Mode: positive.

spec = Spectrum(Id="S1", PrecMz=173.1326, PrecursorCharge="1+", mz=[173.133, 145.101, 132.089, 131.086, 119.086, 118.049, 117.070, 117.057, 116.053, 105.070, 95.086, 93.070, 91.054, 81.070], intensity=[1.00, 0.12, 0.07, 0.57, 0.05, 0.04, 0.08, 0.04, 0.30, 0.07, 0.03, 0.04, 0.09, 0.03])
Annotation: Ion formula C13H17+; adduct and structure open. tR 7.8 min.
Peak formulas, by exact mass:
- 81.070 C6H9+ (C7H8 lost)
- 91.054 C7H7+ (C6H10 lost)
- 93.070 C7H9+ (C6H8 lost)
- 95.086 C7H11+ (C6H6 lost)
- 105.070 C8H9+ (C5H8 lost)
- 117.070 C9H9+ (C4H8 lost)
- 119.086 C9H11+ (C4H6 lost)
- 131.086 C10H11+ (C3H6 lost)
- 145.101 C11H13+ (C2H4 lost)
- 173.133 precursor

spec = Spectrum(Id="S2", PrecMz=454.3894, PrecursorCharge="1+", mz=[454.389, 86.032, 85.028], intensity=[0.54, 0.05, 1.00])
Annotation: [M+H]+ of CAR 20:1, C27H51NO4 (rule-based lipid annotation). The chain is known only by its carbons and double bonds. tR 7.8 min.
Peak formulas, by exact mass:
- 85.028 C4H5O2+
- 454.389 precursor

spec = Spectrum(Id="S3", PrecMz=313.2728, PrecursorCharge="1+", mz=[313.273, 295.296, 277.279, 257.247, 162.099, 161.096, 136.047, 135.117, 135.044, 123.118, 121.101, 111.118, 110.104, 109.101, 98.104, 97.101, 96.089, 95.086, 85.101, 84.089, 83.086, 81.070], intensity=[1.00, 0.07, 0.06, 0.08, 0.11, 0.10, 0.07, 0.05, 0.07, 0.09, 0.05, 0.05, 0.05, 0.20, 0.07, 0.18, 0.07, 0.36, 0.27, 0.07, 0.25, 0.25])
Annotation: Ion formula C19H37O3+; adduct and structure open. Possibly formed in the source. tR 7.9 min.
Peak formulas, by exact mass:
- 81.070 C6H9+
- 83.086 C6H11+
- 85.101 C6H13+
- 95.086 C7H11+
- 97.101 C7H13+
- 109.101 C8H13+
- 111.118 C8H15+
- 257.247 C16H33O2+ (C3H4O lost)
- 313.273 precursor

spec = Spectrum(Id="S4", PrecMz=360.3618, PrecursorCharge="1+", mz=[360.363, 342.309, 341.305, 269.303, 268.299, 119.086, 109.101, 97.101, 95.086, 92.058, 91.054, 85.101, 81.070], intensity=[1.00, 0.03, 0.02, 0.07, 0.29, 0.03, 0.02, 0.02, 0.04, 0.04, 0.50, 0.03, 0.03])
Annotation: [M]+ of C25H46N: Cetalkonium, CCCCCCCCCCCCCCCC[N+](C)(C)Cc1ccccc1, or an isomer much like it. Likely class: Benzene and substituted derivatives. tR 8.0 min.
Structure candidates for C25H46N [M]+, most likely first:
- Cetalkonium, CCCCCCCCCCCCCCCC[N+](C)(C)Cc1ccccc1 93%
- none of these 7%
Peak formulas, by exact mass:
- 81.070 C6H9+
- 85.101 C6H13+
- 91.054 C7H7+
- 95.086 C7H11+
- 97.101 C7H13+
- 109.101 C8H13+
- 119.086 C9H11+
- 268.299 C18H38N+ (C7H8 lost)
- 360.363 precursor

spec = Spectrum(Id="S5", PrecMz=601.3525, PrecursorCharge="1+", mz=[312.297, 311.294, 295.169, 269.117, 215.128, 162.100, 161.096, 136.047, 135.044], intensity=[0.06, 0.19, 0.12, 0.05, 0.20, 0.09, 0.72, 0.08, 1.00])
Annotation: Unknown. tR 8.0 min.

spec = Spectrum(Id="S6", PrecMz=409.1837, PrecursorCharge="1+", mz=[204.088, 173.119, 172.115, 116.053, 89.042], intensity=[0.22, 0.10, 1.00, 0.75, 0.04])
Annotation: Unassigned. tR 8.1 min.

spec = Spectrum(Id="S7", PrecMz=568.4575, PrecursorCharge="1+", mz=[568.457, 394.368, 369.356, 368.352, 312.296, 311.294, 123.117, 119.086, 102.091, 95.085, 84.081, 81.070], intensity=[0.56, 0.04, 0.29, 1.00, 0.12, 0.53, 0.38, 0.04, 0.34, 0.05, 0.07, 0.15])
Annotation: Ion C33H62NO6+, likely [M+H]+ of C33H61NO6; structure open. Likely class: Fatty Acyls. tR 8.1 min.
Structure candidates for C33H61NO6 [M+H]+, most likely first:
- CCCCCCCCCCCCCCCCCC(=O)OCCN1C(C)(C)CC(OC(=O)CCC(=O)O)CC1(C)C (in silico) 22%
- none of these 78%
Peak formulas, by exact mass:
- 81.070 C6H9+
- 84.081 C5H10N+
- 95.085 C7H11+
- 102.091 C5H12NO+
- 119.086 C9H11+
- 311.294 C20H39O2+
- 368.352 C23H46NO2+
- 394.368 C25H48NO2+ (C8H14O4 lost)
- 568.457 precursor

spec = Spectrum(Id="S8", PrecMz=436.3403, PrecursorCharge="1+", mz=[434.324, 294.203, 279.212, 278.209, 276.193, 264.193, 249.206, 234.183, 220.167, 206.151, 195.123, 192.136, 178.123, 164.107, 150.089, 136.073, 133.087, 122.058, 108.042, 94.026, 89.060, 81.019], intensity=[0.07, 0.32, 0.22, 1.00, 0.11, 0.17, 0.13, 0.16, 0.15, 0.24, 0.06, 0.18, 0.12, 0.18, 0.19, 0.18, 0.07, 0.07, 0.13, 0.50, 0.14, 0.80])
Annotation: No annotation. tR 8.2 min.

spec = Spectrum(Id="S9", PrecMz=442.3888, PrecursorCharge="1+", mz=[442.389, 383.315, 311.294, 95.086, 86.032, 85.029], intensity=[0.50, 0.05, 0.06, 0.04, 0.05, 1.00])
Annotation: Lipid: CAR 19:0 (C26H51NO4, [M+H]+). tR 8.3 min.
Peak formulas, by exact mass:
- 85.029 C4H5O2+
- 95.086 C7H11+
- 311.294 C20H39O2+ (C6H13NO2 lost)
- 383.315 C23H43O4+ (C3H9N lost)
- 442.389 precursor

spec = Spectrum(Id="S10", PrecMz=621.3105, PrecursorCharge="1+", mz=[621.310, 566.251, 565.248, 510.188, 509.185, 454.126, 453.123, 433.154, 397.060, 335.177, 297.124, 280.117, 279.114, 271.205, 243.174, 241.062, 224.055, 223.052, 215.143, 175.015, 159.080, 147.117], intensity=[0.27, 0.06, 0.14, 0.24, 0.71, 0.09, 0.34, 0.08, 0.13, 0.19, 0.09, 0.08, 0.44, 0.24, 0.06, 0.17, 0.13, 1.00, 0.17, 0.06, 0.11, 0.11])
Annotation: Ion C33H51O7P2+, likely [M+H]+ of C33H50O7P2; structure open. Likely class: Benzene and substituted derivatives. tR 8.4 min.
Structure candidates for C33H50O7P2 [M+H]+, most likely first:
- CC(C)(C)c1ccc(OP2OCC3(CO2)COP(=O)(Oc2ccc(C(C)(C)C)cc2C(C)(C)C)OC3)c(C(C)(C)C)c1 30%
- CC(C)(C)c1ccc(OP2(=O)OCC3(CO2)COP(=O)(c2ccc(C(C)(C)C)cc2C(C)(C)C)OC3)c(C(C)(C)C)c1 (in silico) 4%
- none of these 66%
Peak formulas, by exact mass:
- 147.117 C11H15+
- 159.080 C11H11O+
- 175.015 C6H8O4P+
- 215.143 C15H19O+
- 223.052 C11H12O3P+
- 241.062 C11H14O4P+
- 243.174 C17H23O+
- 271.205 C19H27O+
- 297.124 C15H22O4P+
- 397.060 C17H19O7P2+
- 433.154 C19H31O7P2+ (C14H20 lost)
- 453.123 C21H27O7P2+ (C12H24 lost)
- 509.185 C25H35O7P2+ (C8H16 lost)
- 565.248 C29H43O7P2+ (C4H8 lost)
- 621.310 precursor

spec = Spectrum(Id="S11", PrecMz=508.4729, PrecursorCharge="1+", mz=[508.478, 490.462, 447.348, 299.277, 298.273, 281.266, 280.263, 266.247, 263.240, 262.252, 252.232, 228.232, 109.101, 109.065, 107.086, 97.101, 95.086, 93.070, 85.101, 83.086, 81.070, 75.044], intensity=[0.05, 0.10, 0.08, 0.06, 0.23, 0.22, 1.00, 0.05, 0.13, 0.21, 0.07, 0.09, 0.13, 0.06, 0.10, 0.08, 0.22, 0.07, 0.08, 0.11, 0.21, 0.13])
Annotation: Ion C32H62NO3+, likely [M+H-H2O]+ of C32H63NO4; structure open. tR 8.4 min.
Peak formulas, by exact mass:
- 75.044 C3H7O2+
- 81.070 C6H9+
- 83.086 C6H11+
- 85.101 C6H13+
- 93.070 C7H9+
- 95.086 C7H11+
- 97.101 C7H13+
- 107.086 C8H11+
- 109.065 C7H9O+
- 109.101 C8H13+
- 228.232 C14H30NO+
- 252.232 C16H30NO+
- 262.252 C18H32N+
- 266.247 C17H32NO+
- 280.263 C18H34NO+
- 298.273 C18H36NO2+
- 490.462 C32H60NO2+ (H2O lost)
- 508.478 precursor

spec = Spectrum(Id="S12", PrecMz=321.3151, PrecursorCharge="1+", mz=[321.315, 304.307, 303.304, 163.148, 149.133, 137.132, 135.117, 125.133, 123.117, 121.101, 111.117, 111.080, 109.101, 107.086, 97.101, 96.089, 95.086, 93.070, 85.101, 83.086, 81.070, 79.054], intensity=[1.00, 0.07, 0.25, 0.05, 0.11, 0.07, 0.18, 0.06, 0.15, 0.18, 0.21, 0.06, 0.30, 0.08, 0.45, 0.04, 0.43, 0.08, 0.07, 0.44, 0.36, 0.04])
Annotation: Ion formula C22H41O+; adduct and structure open. Likely class: Fatty Acyls. tR 8.5 min.
Peak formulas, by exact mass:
- 79.054 C6H7+
- 81.070 C6H9+
- 83.086 C6H11+
- 85.101 C6H13+
- 93.070 C7H9+
- 95.086 C7H11+
- 97.101 C7H13+
- 107.086 C8H11+
- 109.101 C8H13+
- 111.080 C7H11O+
- 111.117 C8H15+
- 125.133 C9H17+ (C13H24O lost)
- 137.132 C10H17+ (C12H24O lost)
- 149.133 C11H17+ (C11H24O lost)
- 163.148 C12H19+ (C10H22O lost)
- 303.304 C22H39+ (H2O lost)
- 321.315 precursor

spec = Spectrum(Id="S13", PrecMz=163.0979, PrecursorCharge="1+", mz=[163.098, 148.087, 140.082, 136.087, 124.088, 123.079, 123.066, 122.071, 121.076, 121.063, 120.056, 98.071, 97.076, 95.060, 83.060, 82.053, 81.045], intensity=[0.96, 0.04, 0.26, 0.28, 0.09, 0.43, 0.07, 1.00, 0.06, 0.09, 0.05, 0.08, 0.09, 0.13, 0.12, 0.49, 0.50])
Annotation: Ion formula C8H11N4+; adduct and structure open. tR 8.5 min.
Peak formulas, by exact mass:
- 81.045 C4H5N2+ (C4H6N2 lost)
- 83.060 C4H7N2+ (C4H4N2 lost)
- 95.060 C5H7N2+ (C3H4N2 lost)
- 97.076 C5H9N2+ (C3H2N2 lost)
- 98.071 C4H8N3+ (C4H3N lost)
- 120.056 C6H6N3+ (C2H5N lost)
- 121.076 C7H9N2+ (CH2N2 lost)
- 122.071 C6H8N3+ (C2H3N lost)
- 123.066 C5H7N4+ (C3H4 lost)
- 123.079 C6H9N3+•
- 124.088 C6H10N3+ (C2HN lost)
- 136.087 C7H10N3+ (HCN lost)
- 163.098 precursor

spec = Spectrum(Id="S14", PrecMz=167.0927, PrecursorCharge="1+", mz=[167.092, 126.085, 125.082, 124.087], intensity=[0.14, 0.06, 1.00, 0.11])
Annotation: Ion C7H11N4O+, likely [M+H]+ of C7H10N4O; structure open. tR 8.6 min.
Structure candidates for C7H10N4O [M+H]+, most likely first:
- CC(=O)Nc1nc(C)nc(C)n1 (in silico) 6%
- CC(=O)Nc1nnc(C)c(C)n1 (in silico) 5%
- N-[6-(methylamino)pyrimidin-4-yl]acetamide, CNc1cc(NC(C)=O)ncn1 4%
- none of these 85%
Peak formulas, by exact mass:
- 124.087 C6H10N3+ (HNCO lost)
- 125.082 C5H9N4+ (C2H2O lost)
- 167.092 precursor

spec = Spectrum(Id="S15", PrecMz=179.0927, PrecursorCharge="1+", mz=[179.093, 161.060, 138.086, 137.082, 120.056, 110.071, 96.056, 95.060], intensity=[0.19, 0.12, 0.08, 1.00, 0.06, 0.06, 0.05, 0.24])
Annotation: Ion formula C8H11N4O+; adduct and structure open. tR 8.6 min.
Peak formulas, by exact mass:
- 95.060 C5H7N2+ (C3H4N2O lost)
- 96.056 C4H6N3+ (C4H5NO lost)
- 110.071 C5H8N3+ (C3H3NO lost)
- 120.056 C6H6N3+ (C2H5NO lost)
- 137.082 C6H9N4+ (C2H2O lost)
- 179.093 precursor

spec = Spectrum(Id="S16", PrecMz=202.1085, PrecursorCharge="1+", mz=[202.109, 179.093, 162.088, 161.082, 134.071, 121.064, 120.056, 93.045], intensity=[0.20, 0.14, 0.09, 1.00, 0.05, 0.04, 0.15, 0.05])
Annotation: Ion formula C10H12N5+; adduct and structure open. tR 8.6 min.
Peak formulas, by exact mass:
- 93.045 C5H5N2+ (C5H7N3 lost)
- 120.056 C6H6N3+ (C4H6N2 lost)
- 134.071 C7H8N3+ (C3H4N2 lost)
- 161.082 C8H9N4+ (C2H3N lost)
- 202.109 precursor

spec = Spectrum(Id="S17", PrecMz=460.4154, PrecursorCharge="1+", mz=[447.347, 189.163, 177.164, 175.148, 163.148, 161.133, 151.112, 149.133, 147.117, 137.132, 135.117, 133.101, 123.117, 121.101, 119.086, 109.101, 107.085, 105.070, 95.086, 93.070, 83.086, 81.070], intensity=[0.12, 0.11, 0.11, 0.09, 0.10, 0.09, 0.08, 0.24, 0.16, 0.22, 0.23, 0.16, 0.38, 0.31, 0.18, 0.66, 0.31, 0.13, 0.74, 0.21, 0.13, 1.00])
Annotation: Ion C30H54NO2+, likely [M+NH4]+ of C30H50O2; structure open. Likely class: Prenol lipids. tR 8.7 min.
Structure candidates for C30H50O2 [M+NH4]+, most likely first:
- diepoxysqualene, CC(=CCCC=C(C)CCC=C(C)CCC1OC1(C)C)CCC=C(C)CCC1OC1(C)C 20%
- CC(=CCCC=C(C)CCC1OC1(C)C)CCC=C(C)CCC=C(C)CCC1OC1(C)C 3%
- none of these 77%
Peak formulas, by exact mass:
- 81.070 C6H9+
- 83.086 C6H11+
- 93.070 C7H9+
- 95.086 C7H11+
- 105.070 C8H9+
- 107.085 C8H11+
- 109.101 C8H13+
- 119.086 C9H11+
- 133.101 C10H13+
- 137.132 C10H17+
- 147.117 C11H15+
- 149.133 C11H17+
- 151.112 C10H15O+
- 161.133 C12H17+
- 163.148 C12H19+
- 175.148 C13H19+
- 177.164 C13H21+
- 189.163 C14H21+

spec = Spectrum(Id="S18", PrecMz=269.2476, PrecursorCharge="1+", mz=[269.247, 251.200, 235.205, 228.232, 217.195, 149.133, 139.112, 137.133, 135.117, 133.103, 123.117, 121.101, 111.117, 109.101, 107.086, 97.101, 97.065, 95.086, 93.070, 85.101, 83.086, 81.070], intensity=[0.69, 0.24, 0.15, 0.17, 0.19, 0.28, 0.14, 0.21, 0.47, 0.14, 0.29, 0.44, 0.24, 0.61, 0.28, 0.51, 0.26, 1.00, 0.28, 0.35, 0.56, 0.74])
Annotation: Ion formula C17H33O2+; adduct and structure open. tR 8.7 min.
Peak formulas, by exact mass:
- 81.070 C6H9+ (C11H24O2 lost)
- 83.086 C6H11+ (C11H22O2 lost)
- 85.101 C6H13+ (C11H20O2 lost)
- 93.070 C7H9+ (C10H24O2 lost)
- 95.086 C7H11+ (C10H22O2 lost)
- 97.065 C6H9O+ (C11H24O lost)
- 97.101 C7H13+ (C10H20O2 lost)
- 107.086 C8H11+ (C9H22O2 lost)
- 109.101 C8H13+ (C9H20O2 lost)
- 111.117 C8H15+ (C9H18O2 lost)
- 137.133 C10H17+ (C7H16O2 lost)
- 139.112 C9H15O+ (C8H18O lost)
- 217.195 C16H25+ (CH8O2 lost)
- 235.205 C16H27O+ (CH6O lost)
- 269.247 precursor

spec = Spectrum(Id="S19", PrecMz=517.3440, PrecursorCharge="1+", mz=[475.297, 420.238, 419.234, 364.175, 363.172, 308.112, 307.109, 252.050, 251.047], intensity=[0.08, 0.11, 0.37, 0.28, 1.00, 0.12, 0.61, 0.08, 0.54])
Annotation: Ion C31H50O4P+, likely [M+H]+ of C31H49O4P; structure open. Likely class: Organic phosphoric acids and derivatives. tR 8.7 min.
Structure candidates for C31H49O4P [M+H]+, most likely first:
- CC(C)OP(=O)(Oc1ccc(C(C)(C)C)cc1C(C)(C)C)Oc1ccc(C(C)(C)C)cc1C(C)(C)C (in silico) 14%
- CCCOP(=O)(Oc1ccc(C(C)(C)C)cc1C(C)(C)C)Oc1ccc(C(C)(C)C)cc1C(C)(C)C (in silico) 6%
- none of these 80%
Peak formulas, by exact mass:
- 251.047 C12H12O4P+
- 307.109 C16H20O4P+
- 363.172 C20H28O4P+ (C11H22 lost)
- 419.234 C24H36O4P+ (C7H14 lost)
- 475.297 C28H44O4P+ (C3H6 lost)

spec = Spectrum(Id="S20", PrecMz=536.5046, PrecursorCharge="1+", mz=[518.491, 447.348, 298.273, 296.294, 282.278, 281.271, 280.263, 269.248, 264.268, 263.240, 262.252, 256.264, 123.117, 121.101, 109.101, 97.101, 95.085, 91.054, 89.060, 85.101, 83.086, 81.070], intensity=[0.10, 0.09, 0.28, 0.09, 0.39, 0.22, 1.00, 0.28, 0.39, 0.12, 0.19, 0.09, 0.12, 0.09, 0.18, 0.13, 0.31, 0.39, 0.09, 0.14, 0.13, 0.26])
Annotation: Level 3: Cer 34:2;O2 | C34H65NO3 | [M+H]+. Sum composition; the individual chains are not resolved. tR 8.9 min.
Peak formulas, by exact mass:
- 81.070 C6H9+
- 83.086 C6H11+
- 85.101 C6H13+
- 91.054 C7H7+
- 95.085 C7H11+
- 97.101 C7H13+
- 109.101 C8H13+
- 256.264 C16H34NO+
- 262.252 C18H32N+
- 264.268 C18H34N+
- 269.248 C17H33O2+
- 280.263 C18H34NO+
- 282.278 C18H36NO+
- 296.294 C19H38NO+
- 298.273 C18H36NO2+
- 518.491 C34H64NO2+ (H2O lost)

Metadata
Organisms in the study include: Homo sapiens, Propionibacterium acnes
Instrument: Q Exactive
Preparation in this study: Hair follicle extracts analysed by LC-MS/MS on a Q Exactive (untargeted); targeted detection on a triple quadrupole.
Data set: hair follicles propimycin detection
